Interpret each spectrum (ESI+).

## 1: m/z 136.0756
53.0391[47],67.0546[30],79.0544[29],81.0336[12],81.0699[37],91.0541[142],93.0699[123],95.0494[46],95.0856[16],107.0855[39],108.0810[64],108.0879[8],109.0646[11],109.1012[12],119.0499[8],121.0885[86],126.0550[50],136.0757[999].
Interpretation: The ion is C8H10NO+. Confidence 1.00. RT 3.4 min.
Peaks:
- 136.0757 = precursor
- 119.0499 = C8H7O+ (NH3 lost)
- 109.0646 = C7H9O+ (HCN lost)
- 108.0810 = C7H10N+ (CO lost)
- 95.0494 = C6H7O+ (C2H3N lost)
- 93.0699 = C7H9+ (HNCO lost)
- 91.0541 = C7H7+ (CH3NO lost)
- 81.0699 = C6H9+ (C2HNO lost)
- 81.0336 = C5H5O+ (C3H5N lost)
- 79.0544 = C6H7+ (C2H3NO lost)
- 67.0546 = C5H7+ (C3H3NO lost)
- 53.0391 = C4H5+ (C4H5NO lost)

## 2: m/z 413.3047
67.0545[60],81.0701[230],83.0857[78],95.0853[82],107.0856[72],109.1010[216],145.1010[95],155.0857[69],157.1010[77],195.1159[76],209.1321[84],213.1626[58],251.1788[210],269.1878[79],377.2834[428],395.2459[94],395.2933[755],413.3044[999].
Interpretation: The ion is C27H41O3+. Class: Steroids and steroid derivatives. Confidence 1.00. RT 3.4 min.
Peaks:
- 413.3044 = precursor
- 395.2933 = C27H39O2+ (H2O lost)
- 377.2834 = C27H37O+ (2 H2O lost)
- 251.1788 = C19H23+
- 209.1321 = C16H17+
- 195.1159 = C15H15+
- 157.1010 = C12H13+
- 155.0857 = C12H11+
- 145.1010 = C11H13+
- 109.1010 = C8H13+
- 107.0856 = C8H11+
- 95.0853 = C7H11+
- 83.0857 = C6H11+
- 81.0701 = C6H9+
- 67.0545 = C5H7+

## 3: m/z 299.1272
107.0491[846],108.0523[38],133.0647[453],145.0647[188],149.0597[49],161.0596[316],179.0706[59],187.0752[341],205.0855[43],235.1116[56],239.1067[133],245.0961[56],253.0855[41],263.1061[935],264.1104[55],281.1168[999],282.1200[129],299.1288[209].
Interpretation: Putatively Enterolactone (C18H18O4, [M+H]+): O=C1OCC(Cc2cccc(O)c2)C1Cc1cccc(O)c1 No standard was run, so an isomer is possible. RT 3.3 min.
Peaks:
- 299.1288 = precursor
- 281.1168 = C18H17O3+ (H2O lost)
- 263.1061 = C18H15O2+ (2 H2O lost)
- 239.1067 = C16H15O2+ (C2H4O2 lost)
- 235.1116 = C17H15O+ (CH2O2 + H2O lost)
- 205.0855 = C12H13O3+ (C6H6O lost)
- 187.0752 = C12H11O2+
- 179.0706 = C10H11O3+
- 161.0596 = C10H9O2+
- 149.0597 = C9H9O2+
- 145.0647 = C10H9O+
- 133.0647 = C9H9O+
- 107.0491 = C7H7O+ (*Cc1cccc(O)c1)

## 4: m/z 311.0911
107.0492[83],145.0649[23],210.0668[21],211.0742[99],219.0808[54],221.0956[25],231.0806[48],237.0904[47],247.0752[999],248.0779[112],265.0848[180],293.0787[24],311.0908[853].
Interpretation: Likely formula C18H14O5 ([M+H]+, ion C18H15O5+). Confidence 0.97. RT 3.2 min.
Peaks:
- 311.0908 = precursor
- 265.0848 = C17H13O3+ (CH2O2 lost)
- 247.0752 = C17H11O2+ (CH2O2 + H2O lost)
- 237.0904 = C16H13O2+ (C2H2O3 lost)
- 231.0806 = C17H11O+ (CH4O4 lost)
- 219.0808 = C16H11O+ (C2H4O4 lost)
- 107.0492 = C7H7O+

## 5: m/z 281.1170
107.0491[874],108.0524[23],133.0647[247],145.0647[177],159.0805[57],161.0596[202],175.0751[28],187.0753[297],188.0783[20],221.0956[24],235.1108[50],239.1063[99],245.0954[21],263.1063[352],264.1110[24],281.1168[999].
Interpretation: The ion is C18H17O3+. Confidence 1.00. RT 3.2 min.
Peaks:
- 281.1168 = precursor
- 263.1063 = C18H15O2+ (H2O lost)
- 239.1063 = C16H15O2+ (C2H2O lost)
- 235.1108 = C17H15O+ (CH2O2 lost)
- 187.0753 = C12H11O2+ (C6H6O lost)
- 161.0596 = C10H9O2+
- 159.0805 = C11H11O+
- 145.0647 = C10H9O+
- 133.0647 = C9H9O+
- 107.0491 = C7H7O+

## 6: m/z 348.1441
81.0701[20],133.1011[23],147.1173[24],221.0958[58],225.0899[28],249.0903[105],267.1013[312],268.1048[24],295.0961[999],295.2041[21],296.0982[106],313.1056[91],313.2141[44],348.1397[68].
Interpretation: Likely formula C18H18O6 ([M+NH4]+, ion C18H22NO6+). Confidence 0.98. RT 3.4 min.
Peaks:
- 313.1056 = C18H17O5+ (H2O + NH3 lost)
- 295.0961 = C18H15O4+ (2 H2O + NH3 lost)
- 267.1013 = C17H15O3+ (CH7NO3 lost)
- 249.0903 = C17H13O2+ (CH9NO4 lost)
- 221.0958 = C16H13O+

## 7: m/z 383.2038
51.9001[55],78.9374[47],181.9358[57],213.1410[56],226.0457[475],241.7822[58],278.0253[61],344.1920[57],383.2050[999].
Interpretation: No confident match or formula. RT 3.5 min.

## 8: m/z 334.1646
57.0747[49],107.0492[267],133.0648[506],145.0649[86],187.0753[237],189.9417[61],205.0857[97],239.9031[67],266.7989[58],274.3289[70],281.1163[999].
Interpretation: Likely formula C18H20O5 ([M+NH4]+, ion C18H24NO5+). Confidence 0.96. RT 3.3 min.
Peaks:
- 281.1163 = C18H17O3+ (2 H2O + NH3 lost)
- 205.0857 = C12H13O3+
- 187.0753 = C12H11O2+
- 145.0649 = C10H9O+
- 133.0648 = C9H9O+
- 107.0492 = C7H7O+

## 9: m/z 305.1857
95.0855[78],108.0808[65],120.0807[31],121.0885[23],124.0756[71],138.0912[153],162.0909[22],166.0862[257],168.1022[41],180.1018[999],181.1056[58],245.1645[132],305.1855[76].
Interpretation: The ion is C17H25N2O3+. Confidence 0.98. RT 3.4 min.
Peaks:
- 305.1855 = precursor
- 245.1645 = C15H21N2O+ (C2H4O2 lost)
- 180.1018 = C10H14NO2+
- 168.1022 = C9H14NO2+
- 166.0862 = C9H12NO2+
- 138.0912 = C8H12NO+
- 124.0756 = C7H10NO+
- 108.0808 = C7H10N+
- 95.0855 = C7H11+

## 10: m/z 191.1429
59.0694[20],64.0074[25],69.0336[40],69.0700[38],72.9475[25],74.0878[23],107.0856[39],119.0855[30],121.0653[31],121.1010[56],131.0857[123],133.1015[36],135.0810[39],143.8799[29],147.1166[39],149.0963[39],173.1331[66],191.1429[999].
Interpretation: The ion is C13H19O+. Class: Organooxygen compounds. Confidence 1.00. RT 3.6 min.
Peaks:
- 191.1429 = precursor
- 173.1331 = C13H17+ (H2O lost)
- 149.0963 = C10H13O+ (C3H6 lost)
- 147.1166 = C11H15+ (C2H4O lost)
- 135.0810 = C9H11O+ (C4H8 lost)
- 133.1015 = C10H13+ (C3H6O lost)
- 131.0857 = C10H11+ (C3H8O lost)
- 121.1010 = C9H13+ (C4H6O lost)
- 121.0653 = C8H9O+ (C5H10 lost)
- 119.0855 = C9H11+ (C4H8O lost)
- 107.0856 = C8H11+ (C5H8O lost)
- 69.0700 = C5H9+
- 69.0336 = C4H5O+

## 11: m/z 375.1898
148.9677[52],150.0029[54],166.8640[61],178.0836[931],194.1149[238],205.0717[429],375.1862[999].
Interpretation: Not annotated. RT 3.4 min.

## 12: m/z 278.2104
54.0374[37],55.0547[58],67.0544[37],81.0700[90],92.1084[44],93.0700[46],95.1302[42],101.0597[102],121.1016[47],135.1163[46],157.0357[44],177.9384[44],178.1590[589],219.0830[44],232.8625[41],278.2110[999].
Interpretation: The ion is C17H28NO2+. Confidence 1.00. RT 3.5 min.
Peaks:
- 278.2110 = precursor
- 178.1590 = C12H20N+
- 135.1163 = C10H15+
- 121.1016 = C9H13+
- 101.0597 = C5H9O2+
- 93.0700 = C7H9+
- 81.0700 = C6H9+
- 67.0544 = C5H7+
- 55.0547 = C4H7+

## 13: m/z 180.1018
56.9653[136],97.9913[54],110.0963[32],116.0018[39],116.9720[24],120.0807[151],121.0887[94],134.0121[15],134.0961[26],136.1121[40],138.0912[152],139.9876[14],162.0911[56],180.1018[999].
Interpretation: The ion is C10H14NO2+. Confidence 0.99. RT 3.4 min.
Peaks:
- 180.1018 = precursor
- 162.0911 = C10H12NO+ (H2O lost)
- 138.0912 = C8H12NO+ (C2H2O lost)
- 136.1121 = C9H14N+ (CO2 lost)
- 134.0961 = C9H12N+ (CH2O2 lost)
- 121.0887 = C8H11N+•
- 120.0807 = C8H10N+ (C2H4O2 lost)
- 110.0963 = C7H12N+ (C3H2O2 lost)

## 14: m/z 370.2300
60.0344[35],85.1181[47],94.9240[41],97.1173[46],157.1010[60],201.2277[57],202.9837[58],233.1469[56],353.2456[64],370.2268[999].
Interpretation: No confident match or formula. RT 3.6 min.

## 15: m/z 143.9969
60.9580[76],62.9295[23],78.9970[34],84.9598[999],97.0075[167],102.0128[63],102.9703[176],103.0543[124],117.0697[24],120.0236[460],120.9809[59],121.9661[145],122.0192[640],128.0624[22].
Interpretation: Unassigned. RT 3.0 min.

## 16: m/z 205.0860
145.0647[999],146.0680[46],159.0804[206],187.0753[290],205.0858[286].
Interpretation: The ion is C12H13O3+. Confidence 1.00. RT 3.3 min.
Peaks:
- 205.0858 = precursor
- 187.0753 = C12H11O2+ (H2O lost)
- 159.0804 = C11H11O+ (CH2O2 lost)
- 145.0647 = C10H9O+ (C2H4O2 lost)

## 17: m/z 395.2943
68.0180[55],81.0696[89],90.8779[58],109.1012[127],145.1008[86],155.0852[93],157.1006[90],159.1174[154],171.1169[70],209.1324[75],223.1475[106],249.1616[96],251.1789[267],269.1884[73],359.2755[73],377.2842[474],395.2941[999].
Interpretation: The ion is C27H39O2+. Class: Steroids and steroid derivatives. Confidence 1.00. RT 3.4 min.
Peaks:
- 395.2941 = precursor
- 377.2842 = C27H37O+ (H2O lost)
- 251.1789 = C19H23+
- 223.1475 = C17H19+
- 209.1324 = C16H17+
- 171.1169 = C13H15+
- 159.1174 = C12H15+
- 157.1006 = C12H13+
- 155.0852 = C12H11+
- 145.1008 = C11H13+
- 109.1012 = C8H13+
- 81.0696 = C6H9+

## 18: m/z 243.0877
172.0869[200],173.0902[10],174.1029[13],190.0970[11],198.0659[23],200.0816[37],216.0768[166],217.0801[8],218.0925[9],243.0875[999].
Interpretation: [M+H]+, C12H10N4O2, Cc1cc2nc3nc(O)nc(O)c3nc2cc1C, lumichrome [level 2]. RT 3.2 min.
Peaks:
- 243.0875 = precursor
- 216.0768 = C11H10N3O2+ (HCN lost)
- 200.0816 = C11H10N3O+ (HNCO lost)
- 198.0659 = C11H8N3O+ (CH3NO lost)
- 172.0869 = C10H10N3+ (C2HNO2 lost)

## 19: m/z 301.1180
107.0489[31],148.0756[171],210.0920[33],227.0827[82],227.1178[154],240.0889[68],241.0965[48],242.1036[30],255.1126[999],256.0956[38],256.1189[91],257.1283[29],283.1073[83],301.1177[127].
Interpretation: Likely formula C16H16N2O4 ([M+H]+, ion C16H17N2O4+). Confidence 0.82. RT 3.5 min.
Possible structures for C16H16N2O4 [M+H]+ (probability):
- C=CC1=C(C)C(=CC2=C(C)C(=CCC(=O)O)C(=O)N2)NC1=O (in silico) 0.05
- C=CC1=C(C)C(=O)NC1=CC1=C(C)C(=CCC(=O)O)C(=O)N1 (in silico) 0.05
- other 0.90
Peaks:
- 301.1177 = precursor
- 283.1073 = C16H15N2O3+ (H2O lost)
- 255.1126 = C15H15N2O2+ (CH2O2 lost)
- 241.0965 = C14H13N2O2+ (C2H4O2 lost)
- 227.1178 = C14H15N2O+ (C2H2O3 lost)
- 148.0756 = C9H10NO+

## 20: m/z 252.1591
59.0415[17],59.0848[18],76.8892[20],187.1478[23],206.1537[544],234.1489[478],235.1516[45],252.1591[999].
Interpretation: Likely formula C14H21NO3 ([M+H]+, ion C14H22NO3+). Confidence 0.93. RT 3.1 min.
Possible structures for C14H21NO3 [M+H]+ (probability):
- CC(C)CC(NCCc1ccc(O)cc1)C(=O)O 0.10
- 8-(5-hydroxy-6-methyl-2-pyridinyl)octanoic acid, Cc1nc(CCCCCCCC(=O)O)ccc1O 0.06
- 2-[(2-hydroxy-2-phenylethyl)amino]-4-methylpentanoic acid, CC(C)CC(NCC(O)c1ccccc1)C(=O)O 0.05
- other 0.79
Peaks:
- 252.1591 = precursor
- 234.1489 = C14H20NO2+ (H2O lost)
- 206.1537 = C13H20NO+ (CH2O2 lost)

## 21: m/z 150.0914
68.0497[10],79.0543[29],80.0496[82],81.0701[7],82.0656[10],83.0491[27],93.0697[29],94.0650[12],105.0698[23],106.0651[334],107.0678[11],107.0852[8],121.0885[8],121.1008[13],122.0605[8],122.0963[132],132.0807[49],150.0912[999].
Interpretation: The ion is C9H12NO+. Confidence 1.00. RT 3.2 min.
Peaks:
- 150.0912 = precursor
- 132.0807 = C9H10N+ (H2O lost)
- 122.0963 = C8H12N+ (CO lost)
- 106.0651 = C7H8N+ (C2H4O lost)
- 105.0698 = C8H9+ (CH3NO lost)
- 93.0697 = C7H9+ (C2H3NO lost)
- 83.0491 = C5H7O+ (C4H5N lost)
- 80.0496 = C5H6N+ (C4H6O lost)
- 79.0543 = C6H7+ (C3H5NO lost)

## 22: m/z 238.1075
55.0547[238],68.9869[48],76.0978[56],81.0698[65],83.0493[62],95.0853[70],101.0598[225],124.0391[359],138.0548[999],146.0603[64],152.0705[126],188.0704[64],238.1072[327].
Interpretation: The ion is C12H16NO4+. Confidence 0.99. RT 3.3 min.
Peaks:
- 238.1072 = precursor
- 188.0704 = C11H10NO2+ (CH6O2 lost)
- 152.0705 = C8H10NO2+ (C4H6O2 lost)
- 146.0603 = C9H8NO+ (C3H8O3 lost)
- 138.0548 = C7H8NO2+
- 124.0391 = C6H6NO2+
- 101.0598 = C5H9O2+
- 95.0853 = C7H11+
- 83.0493 = C5H7O+
- 81.0698 = C6H9+
- 55.0547 = C4H7+

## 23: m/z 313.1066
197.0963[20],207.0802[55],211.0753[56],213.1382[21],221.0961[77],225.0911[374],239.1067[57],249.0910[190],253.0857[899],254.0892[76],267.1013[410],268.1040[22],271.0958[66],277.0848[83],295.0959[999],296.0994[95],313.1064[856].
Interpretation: Likely formula C18H16O5 ([M+H]+, ion C18H17O5+). Confidence 0.90. RT 3.4 min.
Peaks:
- 313.1064 = precursor
- 295.0959 = C18H15O4+ (H2O lost)
- 277.0848 = C18H13O3+ (2 H2O lost)
- 271.0958 = C16H15O4+ (C2H2O lost)
- 267.1013 = C17H15O3+ (CH2O2 lost)
- 253.0857 = C16H13O3+ (C2H4O2 lost)
- 249.0910 = C17H13O2+ (CH2O2 + H2O lost)
- 239.1067 = C16H15O2+ (C2H2O3 lost)
- 225.0911 = C15H13O2+ (C3H4O3 lost)
- 221.0961 = C16H13O+ (C2H4O4 lost)
- 211.0753 = C14H11O2+
- 207.0802 = C15H11O+

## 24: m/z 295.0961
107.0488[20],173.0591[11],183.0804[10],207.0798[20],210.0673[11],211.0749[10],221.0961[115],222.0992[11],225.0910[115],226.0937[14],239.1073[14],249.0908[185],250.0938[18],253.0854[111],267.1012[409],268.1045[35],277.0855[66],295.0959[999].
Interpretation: The ion is C18H15O4+. Confidence 1.00. RT 3.4 min.
Peaks:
- 295.0959 = precursor
- 277.0855 = C18H13O3+ (H2O lost)
- 267.1012 = C17H15O3+ (CO lost)
- 253.0854 = C16H13O3+ (C2H2O lost)
- 249.0908 = C17H13O2+ (CH2O2 lost)
- 225.0910 = C15H13O2+ (C3H2O2 lost)
- 221.0961 = C16H13O+ (C2H2O3 lost)
- 207.0798 = C15H11O+ (C3H4O3 lost)
- 107.0488 = C7H7O+

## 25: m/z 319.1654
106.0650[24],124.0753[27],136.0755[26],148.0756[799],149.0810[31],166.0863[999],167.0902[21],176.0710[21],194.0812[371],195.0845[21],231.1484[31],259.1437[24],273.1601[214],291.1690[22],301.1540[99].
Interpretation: Likely formula C17H22N2O4 ([M+H]+, ion C17H23N2O4+). Confidence 0.95. RT 3.5 min.
Peaks:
- 301.1540 = C17H21N2O3+ (H2O lost)
- 273.1601 = C16H21N2O2+ (CH2O2 lost)
- 194.0812 = C10H12NO3+
- 166.0863 = C9H12NO2+
- 148.0756 = C9H10NO+

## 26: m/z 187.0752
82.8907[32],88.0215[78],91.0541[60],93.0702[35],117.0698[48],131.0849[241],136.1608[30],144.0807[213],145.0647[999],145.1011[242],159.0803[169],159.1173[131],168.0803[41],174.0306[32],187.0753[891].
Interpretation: The ion is C12H11O2+. Confidence 0.99. RT 3.3 min.
Peaks:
- 187.0753 = precursor
- 159.0803 = C11H11O+ (CO lost)
- 145.0647 = C10H9O+ (C2H2O lost)
- 131.0849 = C10H11+ (C2O2 lost)
- 117.0698 = C9H9+ (C3H2O2 lost)
- 91.0541 = C7H7+ (C5H4O2 lost)

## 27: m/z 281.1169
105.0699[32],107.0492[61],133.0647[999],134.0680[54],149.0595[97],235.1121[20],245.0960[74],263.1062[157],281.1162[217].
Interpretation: The ion is C18H17O3+. Confidence 0.98. RT 3.6 min.
Possible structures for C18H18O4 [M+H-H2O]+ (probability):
- Enterolactone, O=C1OCC(Cc2cccc(O)c2)C1Cc1cccc(O)c1 0.30
- other 0.70
Peaks:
- 281.1162 = precursor
- 263.1062 = C18H15O2+ (H2O lost)
- 245.0960 = C18H13O+ (2 H2O lost)
- 149.0595 = C9H9O2+
- 133.0647 = C9H9O+
- 107.0492 = C7H7O+

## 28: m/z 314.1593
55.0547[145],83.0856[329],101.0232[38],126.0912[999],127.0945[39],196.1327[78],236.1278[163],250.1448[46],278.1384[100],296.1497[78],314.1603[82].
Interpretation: The ion is C15H24NO6+. Class: Carboxylic acids and derivatives. Confidence 0.97. RT 3.3 min.
Peaks:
- 314.1603 = precursor
- 296.1497 = C15H22NO5+ (H2O lost)
- 278.1384 = C15H20NO4+ (2 H2O lost)
- 236.1278 = C13H18NO3+ (C2H6O3 lost)
- 196.1327 = C11H18NO2+
- 126.0912 = C7H12NO+
- 83.0856 = C6H11+
- 55.0547 = C4H7+

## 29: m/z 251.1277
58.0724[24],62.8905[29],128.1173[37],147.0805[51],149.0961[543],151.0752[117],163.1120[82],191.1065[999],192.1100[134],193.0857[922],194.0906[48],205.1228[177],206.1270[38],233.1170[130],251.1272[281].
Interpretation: Likely formula C14H18O4 ([M+H]+, ion C14H19O4+). Confidence 0.95. RT 3.2 min.
Peaks:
- 251.1272 = precursor
- 233.1170 = C14H17O3+ (H2O lost)
- 205.1228 = C13H17O2+ (CH2O2 lost)
- 193.0857 = C11H13O3+ (C3H6O lost)
- 191.1065 = C12H15O2+ (C2H4O2 lost)
- 163.1120 = C11H15O+ (C3H4O3 lost)
- 151.0752 = C9H11O2+
- 149.0961 = C10H13O+
- 147.0805 = C10H11O+

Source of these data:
Species: Rattus
Acquired on: Q Exactive
Study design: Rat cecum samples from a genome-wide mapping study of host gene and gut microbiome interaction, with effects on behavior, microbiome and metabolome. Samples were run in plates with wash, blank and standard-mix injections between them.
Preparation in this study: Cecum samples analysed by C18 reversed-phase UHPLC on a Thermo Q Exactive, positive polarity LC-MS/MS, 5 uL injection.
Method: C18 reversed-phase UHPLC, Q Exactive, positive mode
Material: cecum
Title: SEED - Rat Cecum
Repository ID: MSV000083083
